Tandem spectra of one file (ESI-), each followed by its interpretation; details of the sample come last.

MsmsSpectrum(SpectrumId="S1", Pepmass=250.0354, Charge="1-", Energy=35, Mz=[79.956, 166.053], RelativeIntensity=[3, 100], label=["", "C5H9FNO4- loss of C3O3"])
Call: Level 4: C8H10FNO7 | [M-H]-. Observed at 0.7 min.

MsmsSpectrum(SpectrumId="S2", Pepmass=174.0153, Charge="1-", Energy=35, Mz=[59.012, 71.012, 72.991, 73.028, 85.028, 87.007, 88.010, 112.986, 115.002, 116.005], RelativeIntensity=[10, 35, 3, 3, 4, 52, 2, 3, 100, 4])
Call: Formula only (level 4): C4H5N3O5, [M-H]-. Observed at 7.8 min.

MsmsSpectrum(SpectrumId="S3", Pepmass=313.0516, Charge="1-", Energy=35, Mz=[146.029, 169.993, 172.009, 186.025, 188.041, 198.024, 200.040, 209.041, 212.041, 214.056, 215.051, 221.040, 223.057, 227.051, 239.051, 241.067, 243.083, 251.052, 255.046, 267.046, 269.062, 285.057, 295.041, 313.052], RelativeIntensity=[7, 3, 14, 2, 2, 11, 5, 3, 3, 12, 19, 8, 9, 14, 5, 89, 5, 6, 7, 100, 9, 26, 23, 27], label=["", "", "", "", "", "C4H8NO8-", "C4H10NO8-", "", "", "C5H12NO8- loss of C3HNO3", "C4H11N2O8- loss of C4H2O3", "C6H9N2O7- loss of C2H4O4", "C6H11N2O7- loss of C2H2O4", "C5H11N2O8- loss of C3H2O3", "C6H11N2O8- loss of C2H2O3", "C6H13N2O8- loss of C2O3", "", "C7H11N2O8- loss of CH2O3", "C6H11N2O9- loss of C2H2O2", "C7H11N2O9- loss of CH2O2", "C7H13N2O9- loss of CO2", "C7H13N2O10- loss of CO", "C8H11N2O10- loss of H2O", "C8H13N2O11- precursor"])
Call: Precursor ion composition C8H13N2O11-; no structure assigned. Observed at 9.0 min.

MsmsSpectrum(SpectrumId="S4", Pepmass=427.0051, Charge="1-", Energy=35, Mz=[185.971, 214.002, 255.028, 256.951, 257.045, 259.060, 267.028, 283.024, 285.040, 301.034, 311.019, 329.029], RelativeIntensity=[3, 19, 4, 3, 5, 2, 8, 22, 8, 86, 85, 100], label=["", "C6H5N3O4P-", "", "", "C8H10N4O4P-", "", "", "", "C9H10N4O5P-", "C9H10N4O6P-", "", "C10H10N4O7P- loss of H3PO4"])
Call: Best formula C10H14N4O11P2 as [M-H]-; not identified further. Observed at 9.3 min.

MsmsSpectrum(SpectrumId="S5", Pepmass=250.0355, Charge="1-", Energy=35, Mz=[79.956, 137.023, 166.053], RelativeIntensity=[2, 2, 100], label=["", "", "C5H9FNO4- loss of C3O3"])
Call: Formula C8H10FNO7 ([M-H]-), rings plus double bonds: 4. No structure assigned. Observed at 26.9 min.

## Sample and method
Species: Mus musculus
Acquired on: Thermo Q Exactive Orbitrap
Preparation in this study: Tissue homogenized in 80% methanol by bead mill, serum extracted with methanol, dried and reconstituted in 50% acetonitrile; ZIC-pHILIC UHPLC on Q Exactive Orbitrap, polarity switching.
Run details: time: embryonic day 15; genotype: wild type dam; health: normal pregnancy (euglycemic); material: maternal serum; treatment: 13C-glucose infusion of dam for 3 hours
Title: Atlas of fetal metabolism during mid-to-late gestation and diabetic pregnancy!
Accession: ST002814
